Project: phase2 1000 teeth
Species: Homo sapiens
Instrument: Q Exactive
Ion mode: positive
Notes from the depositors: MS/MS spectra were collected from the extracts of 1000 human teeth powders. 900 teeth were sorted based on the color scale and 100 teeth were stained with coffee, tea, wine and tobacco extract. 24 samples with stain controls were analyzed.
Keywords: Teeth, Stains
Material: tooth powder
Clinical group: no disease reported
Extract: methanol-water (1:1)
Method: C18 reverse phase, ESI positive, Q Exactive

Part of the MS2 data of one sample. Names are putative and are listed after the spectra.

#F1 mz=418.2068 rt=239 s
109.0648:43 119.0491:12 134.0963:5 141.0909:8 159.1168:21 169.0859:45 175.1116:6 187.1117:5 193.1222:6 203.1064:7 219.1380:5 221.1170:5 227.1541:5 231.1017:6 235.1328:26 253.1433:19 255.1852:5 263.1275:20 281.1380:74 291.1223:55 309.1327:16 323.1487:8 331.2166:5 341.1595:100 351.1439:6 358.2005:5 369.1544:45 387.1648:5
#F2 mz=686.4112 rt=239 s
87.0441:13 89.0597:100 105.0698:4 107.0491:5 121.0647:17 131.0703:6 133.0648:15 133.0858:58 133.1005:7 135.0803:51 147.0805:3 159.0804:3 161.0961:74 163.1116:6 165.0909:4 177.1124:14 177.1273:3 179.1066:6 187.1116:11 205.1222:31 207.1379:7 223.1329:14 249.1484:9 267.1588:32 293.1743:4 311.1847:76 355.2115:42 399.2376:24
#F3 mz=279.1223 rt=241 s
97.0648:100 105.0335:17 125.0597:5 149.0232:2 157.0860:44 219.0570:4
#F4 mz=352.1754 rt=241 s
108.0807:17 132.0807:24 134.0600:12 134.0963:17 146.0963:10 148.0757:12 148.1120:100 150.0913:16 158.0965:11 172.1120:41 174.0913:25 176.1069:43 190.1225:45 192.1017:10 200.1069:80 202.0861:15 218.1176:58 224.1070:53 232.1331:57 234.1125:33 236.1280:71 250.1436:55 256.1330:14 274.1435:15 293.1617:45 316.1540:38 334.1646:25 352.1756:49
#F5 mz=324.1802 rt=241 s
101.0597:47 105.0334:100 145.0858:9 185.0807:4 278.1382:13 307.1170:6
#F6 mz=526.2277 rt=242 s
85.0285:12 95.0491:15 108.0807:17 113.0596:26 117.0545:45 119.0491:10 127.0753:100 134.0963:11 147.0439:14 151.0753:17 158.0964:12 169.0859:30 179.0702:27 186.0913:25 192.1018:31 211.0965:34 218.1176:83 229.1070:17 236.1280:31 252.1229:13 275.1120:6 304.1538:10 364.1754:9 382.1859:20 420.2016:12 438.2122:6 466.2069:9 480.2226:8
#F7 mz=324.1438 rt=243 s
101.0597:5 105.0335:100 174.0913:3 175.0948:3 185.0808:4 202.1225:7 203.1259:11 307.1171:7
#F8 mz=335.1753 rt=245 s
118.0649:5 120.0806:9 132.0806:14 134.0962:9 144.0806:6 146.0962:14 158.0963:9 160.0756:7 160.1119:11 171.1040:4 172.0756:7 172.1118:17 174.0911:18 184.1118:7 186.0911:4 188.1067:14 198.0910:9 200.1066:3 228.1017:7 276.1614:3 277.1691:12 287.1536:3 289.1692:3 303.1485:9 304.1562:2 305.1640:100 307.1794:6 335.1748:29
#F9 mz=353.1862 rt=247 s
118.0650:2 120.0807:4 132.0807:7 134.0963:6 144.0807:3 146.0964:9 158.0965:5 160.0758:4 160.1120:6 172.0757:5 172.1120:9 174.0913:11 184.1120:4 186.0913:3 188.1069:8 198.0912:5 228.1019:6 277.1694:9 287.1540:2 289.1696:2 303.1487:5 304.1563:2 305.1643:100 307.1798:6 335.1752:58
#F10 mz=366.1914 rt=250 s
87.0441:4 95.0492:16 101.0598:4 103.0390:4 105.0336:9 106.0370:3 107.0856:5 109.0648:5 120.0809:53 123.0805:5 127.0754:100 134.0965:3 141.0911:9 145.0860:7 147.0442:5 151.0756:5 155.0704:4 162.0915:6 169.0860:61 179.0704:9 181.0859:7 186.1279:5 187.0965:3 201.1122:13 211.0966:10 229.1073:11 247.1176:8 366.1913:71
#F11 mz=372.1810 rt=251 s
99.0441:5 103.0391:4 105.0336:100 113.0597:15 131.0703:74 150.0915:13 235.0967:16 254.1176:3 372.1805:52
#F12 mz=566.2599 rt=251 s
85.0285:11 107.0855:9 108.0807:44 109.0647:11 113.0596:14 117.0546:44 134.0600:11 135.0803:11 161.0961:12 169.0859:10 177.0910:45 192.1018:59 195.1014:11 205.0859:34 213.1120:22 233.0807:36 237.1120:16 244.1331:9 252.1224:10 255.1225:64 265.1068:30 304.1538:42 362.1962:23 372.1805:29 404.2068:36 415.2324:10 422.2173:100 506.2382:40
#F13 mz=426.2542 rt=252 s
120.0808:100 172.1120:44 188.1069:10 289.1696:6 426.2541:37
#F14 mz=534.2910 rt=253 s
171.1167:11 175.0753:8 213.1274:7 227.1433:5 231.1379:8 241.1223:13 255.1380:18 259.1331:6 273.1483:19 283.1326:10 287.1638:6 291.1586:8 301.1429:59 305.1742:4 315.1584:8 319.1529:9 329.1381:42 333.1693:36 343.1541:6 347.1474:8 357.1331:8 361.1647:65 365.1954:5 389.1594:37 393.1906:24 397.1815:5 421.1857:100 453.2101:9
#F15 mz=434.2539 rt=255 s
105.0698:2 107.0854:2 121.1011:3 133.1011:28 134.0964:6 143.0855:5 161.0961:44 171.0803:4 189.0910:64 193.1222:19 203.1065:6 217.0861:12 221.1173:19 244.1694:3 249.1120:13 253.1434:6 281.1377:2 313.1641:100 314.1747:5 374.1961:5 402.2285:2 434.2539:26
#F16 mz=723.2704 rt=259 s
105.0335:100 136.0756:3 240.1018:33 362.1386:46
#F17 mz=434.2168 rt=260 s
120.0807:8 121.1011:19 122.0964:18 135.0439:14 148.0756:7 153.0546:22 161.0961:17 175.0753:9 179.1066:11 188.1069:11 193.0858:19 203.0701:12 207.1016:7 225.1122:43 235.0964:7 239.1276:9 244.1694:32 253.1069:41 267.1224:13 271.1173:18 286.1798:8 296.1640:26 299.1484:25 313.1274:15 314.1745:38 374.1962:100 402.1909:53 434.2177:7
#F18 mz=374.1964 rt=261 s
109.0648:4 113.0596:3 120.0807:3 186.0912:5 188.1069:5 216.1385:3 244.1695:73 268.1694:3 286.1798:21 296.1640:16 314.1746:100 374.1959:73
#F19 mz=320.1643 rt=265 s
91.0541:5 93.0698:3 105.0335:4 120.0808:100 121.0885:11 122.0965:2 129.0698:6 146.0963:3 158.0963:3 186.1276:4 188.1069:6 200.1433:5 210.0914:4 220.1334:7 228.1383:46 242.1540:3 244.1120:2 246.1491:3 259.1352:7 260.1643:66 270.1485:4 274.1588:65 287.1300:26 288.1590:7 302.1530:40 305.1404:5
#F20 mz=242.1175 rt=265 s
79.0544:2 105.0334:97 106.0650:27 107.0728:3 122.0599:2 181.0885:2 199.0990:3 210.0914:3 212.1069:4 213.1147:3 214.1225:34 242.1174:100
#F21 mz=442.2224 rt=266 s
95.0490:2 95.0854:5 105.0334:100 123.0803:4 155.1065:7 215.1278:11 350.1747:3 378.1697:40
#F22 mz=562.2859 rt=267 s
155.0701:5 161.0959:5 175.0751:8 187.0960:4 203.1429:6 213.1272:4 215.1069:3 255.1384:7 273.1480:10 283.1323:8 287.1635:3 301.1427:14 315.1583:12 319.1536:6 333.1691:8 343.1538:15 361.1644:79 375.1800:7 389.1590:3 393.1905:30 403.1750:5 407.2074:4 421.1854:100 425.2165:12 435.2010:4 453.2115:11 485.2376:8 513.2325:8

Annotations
F1 (418.2068): Likely formula C19H28O9 ([M+NH4]+, ion C19H32NO9+).
Fragment ions: 109.0648: C7H9O+ | 119.0491: C8H7O+ | 141.0909: C8H13O2+ | 159.1168: C12H15+ | 169.0859: C9H13O3+ | 175.1116: C12H15O+ | 187.1117: C13H15O+ | 193.1222: C12H17O2+ | 203.1064: C13H15O2+ | 219.1380: C14H19O2+ | 221.1170: C13H17O3+ | 235.1328: C14H19O3+ | 253.1433: C14H21O4+ | 281.1380: C15H21O5+ | 291.1223: C16H19O5+ | 309.1327: C16H21O6+ | 323.1487: C17H23O6+ (C2H9NO3 lost) | 341.1595: C17H25O7+ (C2H7NO2 lost) | 351.1439: C18H23O7+ (CH9NO2 lost) | 369.1544: C18H25O8+ (CH7NO lost) | 387.1648: C18H27O9+ (CH5N lost)
F2 (686.4112): Likely formula C35H56O12 ([M+NH4]+, ion C35H60NO12+).
Fragment ions: 87.0441: C4H7O2+ | 89.0597: C4H9O2+ | 105.0698: C8H9+ | 107.0491: C7H7O+ | 121.0647: C8H9O+ | 131.0703: C6H11O3+ | 133.0648: C9H9O+ | 133.0858: C6H13O3+ | 133.1005: C10H13+ | 135.0803: C9H11O+ | 161.0961: C11H13O+ | 163.1116: C11H15O+ | 177.1124: C8H17O4+ | 179.1066: C11H15O2+ | 187.1116: C13H15O+ | 205.1222: C13H17O2+ | 207.1379: C13H19O2+ | 223.1329: C13H19O3+ | 249.1484: C15H21O3+ | 267.1588: C15H23O4+ | 293.1743: C17H25O4+ | 311.1847: C17H27O5+ | 355.2115: C19H31O6+ | 399.2376: C21H35O7+
Ranked candidates for C35H56O12 [M+NH4]+: CC(C)(c1ccc(OCCOCCOCCOCCOCCO)cc1)c1ccc(OCCOCCOCCOCCOCCO)cc1: 0.18 | CC(C)(c1ccc(OCCOCCOCCOCCO)cc1)c1ccc(OCCOCCOCCOCCOCCOCCO)cc1 (in silico): 0.07 | other: 0.75
F3 (279.1223): Composition C15H19O5+; not identified further.
Fragment ions: 97.0648: C6H9O+ | 105.0335: C7H5O+ | 125.0597: C7H9O2+ | 157.0860: C8H13O3+
Ranked candidates for C15H18O5 [M+H]+: (4-acetyloxy-5-methyloxolan-2-yl)methyl benzoate, CC(=O)OC1CC(COC(=O)c2ccccc2)OC1C: 0.08 | COC1OC(C(C)OC(=O)c2ccccc2)C(C)C1=O: 0.05 | [(2S,3S,6R)-6-acetyloxy-2-methyloxan-3-yl] benzoate, CC(=O)OC1CCC(OC(=O)c2ccccc2)C(C)O1: 0.04 | other: 0.83
F4 (352.1754): Likely formula C18H25NO6 ([M+H]+, ion C18H26NO6+).
Fragment ions: 108.0807: C7H10N+ | 132.0807: C9H10N+ | 134.0600: C8H8NO+ | 134.0963: C9H12N+ | 146.0963: C10H12N+ | 148.0757: C9H10NO+ | 148.1120: C10H14N+ | 150.0913: C9H12NO+ | 158.0965: C11H12N+ | 172.1120: C12H14N+ | 174.0913: C11H12NO+ | 176.1069: C11H14NO+ | 190.1225: C12H16NO+ | 192.1017: C11H14NO2+ | 200.1069: C13H14NO+ | 202.0861: C12H12NO2+ | 218.1176: C13H16NO2+ | 224.1070: C15H14NO+ | 232.1331: C14H18NO2+ | 234.1125: C13H16NO3+ | 236.1280: C13H18NO3+ | 250.1436: C14H20NO3+ | 256.1330: C16H18NO2+ (C2H8O4 lost) | 274.1435: C16H20NO3+ (C2H6O3 lost) | 293.1617: C16H23NO4+• | 316.1540: C18H22NO4+ (2 H2O lost) | 334.1646: C18H24NO5+ (H2O lost) | 352.1756: C18H26NO6+ (precursor)
F5 (324.1802): Best ion formula, uncertain: C17H26NO5+. (p = 0.76).
Fragment ions: 101.0597: C5H9O2+ | 105.0334: C7H5O+ | 145.0858: C7H13O3+ | 278.1382: C15H20NO4+ (C2H6O lost)
F6 (526.2277): Best ion formula, uncertain: C25H36NO11+. (p = 0.81).
Fragment ions: 85.0285: C4H5O2+ | 95.0491: C6H7O+ | 108.0807: C7H10N+ | 113.0596: C6H9O2+ | 117.0545: C5H9O3+ | 119.0491: C8H7O+ | 127.0753: C7H11O2+ | 134.0963: C9H12N+ | 147.0439: C9H7O2+ | 151.0753: C9H11O2+ | 158.0964: C11H12N+ | 169.0859: C9H13O3+ | 179.0702: C10H11O3+ | 186.0913: C12H12NO+ | 192.1018: C11H14NO2+ | 211.0965: C11H15O4+ | 218.1176: C13H16NO2+ | 229.1070: C11H17O5+ | 236.1280: C13H18NO3+ | 252.1229: C13H18NO4+ | 275.1120: C12H19O7+ | 304.1538: C17H22NO4+ | 364.1754: C19H26NO6+ | 382.1859: C19H28NO7+ | 420.2016: C22H30NO7+ | 438.2122: C22H32NO8+ (C3H4O3 lost) | 466.2069: C23H32NO9+ (C2H4O2 lost) | 480.2226: C24H34NO9+ (CH2O2 lost)
F7 (324.1438): Best ion formula, uncertain: C16H22NO6+. (p = 0.68).
Fragment ions: 101.0597: C5H9O2+ | 105.0335: C7H5O+ | 202.1225: C13H16NO+ | 307.1171: C16H19O6+ (NH3 lost)
F8 (335.1753): Composition C21H23N2O2+; not identified further. (p = 1.00) May be an in-source fragment of F9.
Fragment ions: 118.0649: C8H8N+ | 120.0806: C8H10N+ | 132.0806: C9H10N+ | 134.0962: C9H12N+ | 144.0806: C10H10N+ | 146.0962: C10H12N+ | 158.0963: C11H12N+ | 160.0756: C10H10NO+ | 160.1119: C11H14N+ | 172.0756: C11H10NO+ | 172.1118: C12H14N+ | 174.0911: C11H12NO+ | 184.1118: C13H14N+ | 186.0911: C12H12NO+ | 188.1067: C12H14NO+ | 198.0910: C13H12NO+ | 228.1017: C14H14NO2+ | 277.1691: C19H21N2+ (C2H2O2 lost) | 303.1485: C20H19N2O+ (CH4O lost) | 305.1640: C20H21N2O+ (CH2O lost) | 307.1794: C20H23N2O+ (CO lost) | 335.1748: C21H23N2O2+ (precursor)
F9 (353.1862): Likely formula C21H24N2O3 ([M+H]+, ion C21H25N2O3+).
Fragment ions: 120.0807: C8H10N+ | 132.0807: C9H10N+ | 134.0963: C9H12N+ | 146.0964: C10H12N+ | 158.0965: C11H12N+ | 160.1120: C11H14N+ | 172.0757: C11H10NO+ | 172.1120: C12H14N+ | 174.0913: C11H12NO+ | 184.1120: C13H14N+ | 188.1069: C12H14NO+ | 198.0912: C13H12NO+ | 228.1019: C14H14NO2+ | 277.1694: C19H21N2+ (C2H4O3 lost) | 303.1487: C20H19N2O+ (CH6O2 lost) | 305.1643: C20H21N2O+ (CH4O2 lost) | 307.1798: C20H23N2O+ (CH2O2 lost) | 335.1752: C21H23N2O2+ (H2O lost)
F10 (366.1914): Best ion formula, uncertain: C19H28NO6+. (p = 0.88).
Fragment ions: 95.0492: C6H7O+ | 105.0336: C7H5O+ | 107.0856: C8H11+ | 109.0648: C7H9O+ | 120.0809: C8H10N+ | 123.0805: C8H11O+ | 127.0754: C7H11O2+ | 141.0911: C8H13O2+ | 145.0860: C7H13O3+ | 147.0442: C9H7O2+ | 151.0756: C9H11O2+ | 162.0915: C10H12NO+ | 169.0860: C9H13O3+ | 179.0704: C10H11O3+ | 181.0859: C10H13O3+ | 186.1279: C13H16N+ | 201.1122: C10H17O4+ | 211.0966: C11H15O4+ | 229.1073: C11H17O5+ | 247.1176: C11H19O6+ | 366.1913: C19H28NO6+ (precursor)
F11 (372.1810): Best ion formula, uncertain: C21H26NO5+. Possibly an in-source product of F12.
Fragment ions: 99.0441: C5H7O2+ | 105.0336: C7H5O+ | 113.0597: C6H9O2+ | 131.0703: C6H11O3+ | 150.0915: C9H12NO+ | 235.0967: C13H15O4+ | 372.1805: C21H26NO5+ (precursor)
F12 (566.2599): Composition C28H40NO11+; not identified further. (p = 0.92).
Fragment ions: 85.0285: C4H5O2+ | 107.0855: C8H11+ | 108.0807: C7H10N+ | 109.0647: C7H9O+ | 113.0596: C6H9O2+ | 117.0546: C5H9O3+ | 134.0600: C8H8NO+ | 135.0803: C9H11O+ | 161.0961: C11H13O+ | 169.0859: C9H13O3+ | 177.0910: C11H13O2+ | 192.1018: C11H14NO2+ | 195.1014: C11H15O3+ | 205.0859: C12H13O3+ | 213.1120: C11H17O4+ | 233.0807: C13H13O4+ | 237.1120: C13H17O4+ | 244.1331: C15H18NO2+ | 252.1224: C13H18NO4+ | 255.1225: C13H19O5+ | 265.1068: C14H17O5+ | 304.1538: C17H22NO4+ | 362.1962: C20H28NO5+ | 372.1805: C21H26NO5+ | 404.2068: C22H30NO6+ | 415.2324: C21H35O8+ | 422.2173: C22H32NO7+ | 506.2382: C26H36NO9+ (C2H4O2 lost)
F13 (426.2542): Composition C28H32N3O+; not identified further.
Fragment ions: 120.0808: C8H10N+ | 172.1120: C12H14N+ | 188.1069: C12H14NO+ | 289.1696: C20H21N2+ | 426.2541: C28H32N3O+ (precursor)
Ranked candidates for C28H31N3O [M+H]+: CC(C)(c1ccccn1)N1CCC(CCc2ccc(C#N)cc2)(C(O)c2ccccc2)C1: 0.08 | Cc1ccc(C2=NC3(CCN(Cc4ccccc4)CC3)NC(c3ccccc3O)C2)cc1: 0.05 | other: 0.87
F14 (534.2910): Not annotated.
F15 (434.2539): Composition C24H36NO6+; not identified further.
Fragment ions: 133.1011: C10H13+ | 134.0964: C9H12N+ | 143.0855: C11H11+ | 161.0961: C11H13O+ | 189.0910: C12H13O2+ | 193.1222: C12H17O2+ | 203.1065: C13H15O2+ | 217.0861: C13H13O3+ | 221.1173: C13H17O3+ | 249.1120: C14H17O4+ | 253.1434: C14H21O4+ | 313.1641: C16H25O6+ | 314.1747: C19H24NO3+ | 374.1961: C21H28NO5+ (C3H8O lost) | 434.2539: C24H36NO6+ (precursor)
F16 (723.2704): Composition C44H39N2O8+; not identified further.
Fragment ions: 105.0335: C7H5O+ | 240.1018: C15H14NO2+ | 362.1386: C22H20NO4+
F17 (434.2168): Likely formula C23H31NO7 ([M+H]+, ion C23H32NO7+). (p = 0.92).
Fragment ions: 120.0807: C8H10N+ | 121.1011: C9H13+ | 122.0964: C8H12N+ | 135.0439: C8H7O2+ | 148.0756: C9H10NO+ | 153.0546: C8H9O3+ | 161.0961: C11H13O+ | 175.0753: C11H11O2+ | 179.1066: C11H15O2+ | 188.1069: C12H14NO+ | 193.0858: C11H13O3+ | 203.0701: C12H11O3+ | 207.1016: C12H15O3+ | 225.1122: C12H17O4+ | 235.0964: C13H15O4+ | 239.1276: C13H19O4+ | 244.1694: C16H22NO+ | 253.1069: C13H17O5+ | 267.1224: C14H19O5+ | 271.1173: C13H19O6+ | 286.1798: C18H24NO2+ | 296.1640: C19H22NO2+ | 299.1484: C15H23O6+ | 313.1274: C15H21O7+ | 314.1745: C19H24NO3+ | 374.1962: C21H28NO5+ (C2H4O2 lost) | 402.1909: C22H28NO6+ (CH4O lost) | 434.2177: C23H32NO7+ (precursor)
F18 (374.1964): Best ion formula, uncertain: C21H28NO5+.
Fragment ions: 186.0912: C12H12NO+ | 188.1069: C12H14NO+ | 244.1695: C16H22NO+ | 286.1798: C18H24NO2+ (C3H4O3 lost) | 296.1640: C19H22NO2+ (C2H6O3 lost) | 314.1746: C19H24NO3+ (C2H4O2 lost) | 374.1959: C21H28NO5+ (precursor)
F19 (320.1643): Likely formula C21H21NO2 ([M+H]+, ion C21H22NO2+). (p = 0.93).
Fragment ions: 91.0541: C7H7+ | 105.0335: C7H5O+ | 120.0808: C8H10N+ | 121.0885: C8H11N+• | 129.0698: C10H9+ | 186.1276: C13H16N+ | 188.1069: C12H14NO+ | 200.1433: C14H18N+ | 210.0914: C14H12NO+ | 220.1334: C13H18NO2+ | 228.1383: C15H18NO+ (C6H4O lost) | 270.1485: C17H20NO2+ (C4H2 lost) | 274.1588: C20H20N+ (CH2O2 lost) | 287.1300: C20H17NO+• | 302.1530: C21H20NO+ (H2O lost)
F20 (242.1175): Composition C15H16NO2+; not identified further.
Fragment ions: 105.0334: C7H5O+ | 106.0650: C7H8N+ | 212.1069: C14H14NO+ (CH2O lost) | 214.1225: C14H16NO+ (CO lost) | 242.1174: C15H16NO2+ (precursor)
F21 (442.2224): Composition C25H32NO6+; not identified further.
Fragment ions: 95.0854: C7H11+ | 105.0334: C7H5O+ | 155.1065: C9H15O2+ | 215.1278: C11H19O4+ | 378.1697: C23H24NO4+ (C2H8O2 lost)
F22 (562.2859): Not annotated.
